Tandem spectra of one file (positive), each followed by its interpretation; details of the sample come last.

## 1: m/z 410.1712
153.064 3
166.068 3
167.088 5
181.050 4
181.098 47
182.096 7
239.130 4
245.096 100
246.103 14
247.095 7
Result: Ion C19H28N3O5S+, likely [M+H]+ of C19H27N3O5S; structure open. Likely class: Polypeptides. Retention time: 51 s.
Candidates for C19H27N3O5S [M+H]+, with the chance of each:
- CS(=O)CCC(NC(=O)C1CCCN1)C(=O)NC(Cc1ccccc1)C(=O)O (in silico) 15%
- CS(=O)CCC(N)C(=O)N1CCCC1C(=O)NC(Cc1ccccc1)C(=O)O (in silico) 5%
- not listed 80%

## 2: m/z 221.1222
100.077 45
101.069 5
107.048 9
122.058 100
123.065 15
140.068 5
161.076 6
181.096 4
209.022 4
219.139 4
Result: Fragment formulas: 140.068 C5H11NNaO2+, 122.058 C5H9NNaO+, 100.077 C5H10NO+. The ion is C10H18N2NaO2+. Retention time: 56 s.

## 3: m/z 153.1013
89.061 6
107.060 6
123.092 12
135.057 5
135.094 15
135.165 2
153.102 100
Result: Main product ions: 135.094 C8H11N2+, 123.092 C7H11N2+, 107.060 C6H7N2+. Ion C8H13N2O+, likely [M+H]+ of C8H12N2O; structure open. Retention time: 116 s.
Candidates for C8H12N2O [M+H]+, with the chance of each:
- 2-(3,6-dimethylpyrazin-2-yl)ethanol, Cc1cnc(C)c(CCO)n1 30%
- 2-(5,6-dimethylpyrazin-2-yl)ethanol, Cc1ncc(CCO)nc1C 7%
- Cc1cnc(CCO)c(C)n1 (in silico) 6%
- not listed 57%

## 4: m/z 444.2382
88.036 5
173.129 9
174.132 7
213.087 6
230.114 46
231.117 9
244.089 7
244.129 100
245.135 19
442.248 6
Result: Fragment formulas: 244.129 C10H18N3O4+, 230.114 C9H16N3O4+, 213.087 C9H13N2O4+, 173.129 C8H17N2O2+. Ion C19H34N5O7+, likely [M+H]+ of C19H33N5O7; structure open. Retention time: 121 s.
Candidates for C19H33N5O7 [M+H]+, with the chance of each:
- CCC(C)C(NC(=O)C(N)CO)C(=O)N1CCCC1C(=O)NC(CCC(N)=O)C(=O)O (in silico) 9%
- CC(C)CC(NC(=O)C(N)CO)C(=O)N1CCCC1C(=O)NC(CCC(N)=O)C(=O)O (in silico) 6%
- not listed 85%

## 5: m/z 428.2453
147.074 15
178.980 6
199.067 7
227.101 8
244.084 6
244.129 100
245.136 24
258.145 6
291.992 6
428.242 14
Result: Ion C19H34N5O6+, likely [M+H]+ of C19H33N5O6; structure open. Likely class: Polypeptides. Retention time: 122 s.
Candidates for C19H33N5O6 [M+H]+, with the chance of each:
- CCC(C)C(NC(=O)C(C)N)C(=O)N1CCCC1C(=O)NC(CCC(N)=O)C(=O)O (in silico) 14%
- CC(C)CC(NC(=O)C(C)N)C(=O)N1CCCC1C(=O)NC(CCC(N)=O)C(=O)O (in silico) 9%
- not listed 77%

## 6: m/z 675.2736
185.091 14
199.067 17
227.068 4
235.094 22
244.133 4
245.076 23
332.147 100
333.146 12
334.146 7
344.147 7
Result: Ion C27H43N6O14+, likely [M+H]+ of C27H42N6O14; structure open. Retention time: 129 s.

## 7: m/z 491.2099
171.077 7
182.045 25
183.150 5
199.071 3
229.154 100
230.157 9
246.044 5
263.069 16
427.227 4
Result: Ion C20H35N4O8S+, likely [M+H]+ of C20H34N4O8S; structure open. Likely class: Polypeptides. Retention time: 133 s.

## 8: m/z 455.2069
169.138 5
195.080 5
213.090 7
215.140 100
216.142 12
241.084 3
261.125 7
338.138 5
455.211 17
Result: Fragment formulas: 261.125 C14H17N2O3+, 215.140 C10H19N2O3+. Ion C20H31N4O8+, likely [M+H]+ of C20H30N4O8; structure open. Retention time: 144 s.
Candidates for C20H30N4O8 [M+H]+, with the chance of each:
- CC(C)C(NC(=O)C1CCCN1C(=O)C(CCC(=O)O)NC(=O)C1CCC(=O)N1)C(=O)O (in silico) 22%
- not listed 78%

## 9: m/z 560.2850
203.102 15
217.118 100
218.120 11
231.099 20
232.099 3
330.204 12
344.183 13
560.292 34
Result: Ion C24H42N5O10+, likely [M+H]+ of C24H41N5O10; structure open. Likely class: Polypeptides. Retention time: 149 s.
Candidates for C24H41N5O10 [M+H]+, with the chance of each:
- CCC(C)C(NC(=O)C(CCC(=O)O)NC(=O)C(N)C(C)O)C(=O)N1CCCC1C(=O)NC(C(=O)O)C(C)O (in silico) 10%
- CC(C)CC(NC(=O)C(CCC(=O)O)NC(=O)C(N)C(C)O)C(=O)N1CCCC1C(=O)NC(C(=O)O)C(C)O (in silico) 5%
- not listed 85%

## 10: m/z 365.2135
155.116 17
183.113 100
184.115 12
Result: The ion is C18H29N4O4+. Likely class: Carboxylic acids and derivatives. Retention time: 154 s.

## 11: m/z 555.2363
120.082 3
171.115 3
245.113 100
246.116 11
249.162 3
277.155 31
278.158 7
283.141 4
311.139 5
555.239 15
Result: Ion C28H35N4O8+, likely [M+H]+ of C28H34N4O8; structure open. Retention time: 157 s.
Candidates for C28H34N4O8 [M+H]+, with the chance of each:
- NC(Cc1ccccc1)C(=O)NC(Cc1ccc(O)cc1)C(=O)N1CCCC1C(=O)NC(CCC(=O)O)C(=O)O (in silico) 20%
- NC(Cc1ccc(O)cc1)C(=O)NC(Cc1ccccc1)C(=O)N1CCCC1C(=O)NC(CCC(=O)O)C(=O)O (in silico) 3%
- not listed 77%

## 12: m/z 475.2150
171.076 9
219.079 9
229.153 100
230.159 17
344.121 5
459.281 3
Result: Ion C20H35N4O7S+, likely [M+H]+ of C20H34N4O7S; structure open. Retention time: 170 s.
Candidates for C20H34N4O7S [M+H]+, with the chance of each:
- CCC(C)C(NC(=O)C1CCCN1C(=O)C(CCSC)NC(=O)C(N)CC(=O)O)C(=O)O (in silico) 12%
- CSCCC(NC(=O)C(N)CC(=O)O)C(=O)N1CCCC1C(=O)NC(CC(C)C)C(=O)O (in silico) 4%
- not listed 84%

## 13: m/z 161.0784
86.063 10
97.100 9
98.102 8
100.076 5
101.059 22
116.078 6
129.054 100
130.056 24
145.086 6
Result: Ion C7H13O4+, likely [M+H]+ of C7H12O4; structure open. Retention time: 176 s.
Candidates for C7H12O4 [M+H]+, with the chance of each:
- Dimethyl glutarate, COC(=O)CCCC(=O)OC 11%
- dimethyl 2-methylbutanedioate, COC(=O)CC(C)C(=O)OC 5%
- not listed 84%

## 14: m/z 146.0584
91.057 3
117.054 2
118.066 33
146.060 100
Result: The ion is C9H8NO+. Retention time: 182 s.

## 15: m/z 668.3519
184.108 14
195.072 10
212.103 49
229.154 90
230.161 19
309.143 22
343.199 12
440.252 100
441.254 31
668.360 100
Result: Ion C30H50N7O10+, likely [M+H]+ of C30H49N7O10; structure open. Likely class: Peptidomimetics. Retention time: 183 s.

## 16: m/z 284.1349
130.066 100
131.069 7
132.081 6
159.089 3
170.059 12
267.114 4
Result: Peaks explained: 170.059 C11H8NO+, 132.081 C9H10N+, 130.066 C9H8N+. [M+H]+ of C16H17N3O2: cyclo(L-Trp-L-Pro), O=C1NC(Cc2c[nH]c3ccccc23)C(=O)N2CCCC12, or an isomer much like it. Retention time: 187 s.
Candidates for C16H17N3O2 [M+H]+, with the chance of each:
- cyclo(L-Trp-L-Pro), O=C1NC(Cc2c[nH]c3ccccc23)C(=O)N2CCCC12 98%
- not listed 2%

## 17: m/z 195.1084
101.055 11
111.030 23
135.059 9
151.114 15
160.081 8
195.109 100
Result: No annotation. Retention time: 192 s.

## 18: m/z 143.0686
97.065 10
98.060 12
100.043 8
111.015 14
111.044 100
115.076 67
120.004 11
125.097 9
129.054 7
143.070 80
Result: Fragment formulas: 129.054 C6H9O3+, 115.076 C6H11O2+, 111.044 C6H7O2+, 97.065 C6H9O+. The ion is C7H11O3+. May be an in-source fragment. Retention time: 207 s.

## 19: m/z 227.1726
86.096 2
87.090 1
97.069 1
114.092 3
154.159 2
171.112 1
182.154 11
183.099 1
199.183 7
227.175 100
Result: Ion C12H23N2O2+, likely [M+H]+ of C12H22N2O2; structure open. Retention time: 213 s.
Candidates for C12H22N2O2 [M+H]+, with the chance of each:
- Cyclo(L-leucyl-leucyl), CC(C)CC1NC(=O)C(CC(C)C)NC1=O 28%
- Cyclo-(Leu-Ile), CCC(C)C1N=C(O)C(CC(C)C)N=C1O 14%
- cyclo(L-isoleucyl-isoleucyl), CCC(C)C1NC(=O)C(C(C)CC)NC1=O 7%
- not listed 51%

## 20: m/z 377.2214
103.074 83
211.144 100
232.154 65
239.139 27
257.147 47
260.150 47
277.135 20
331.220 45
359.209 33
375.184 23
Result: Not annotated. Retention time: 220 s.

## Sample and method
Mass spectrometer: maXis
Study design: Mice with atopic dermatitis model samples grouped G1 to G4 were analysed by LC-MS, alongside cultures of Staphylococcus aureus SA113 extracted with different solvents. Blanks and a standard mix were run for quality control.
Preparation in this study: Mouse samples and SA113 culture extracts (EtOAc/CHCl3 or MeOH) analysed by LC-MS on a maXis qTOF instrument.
Sample: extract: ethyl acetate/chloroform; run type: medium control; strain: SA113
Dataset: Staphylococcus aureus SA113 - Mice atopic dermatitis experiments
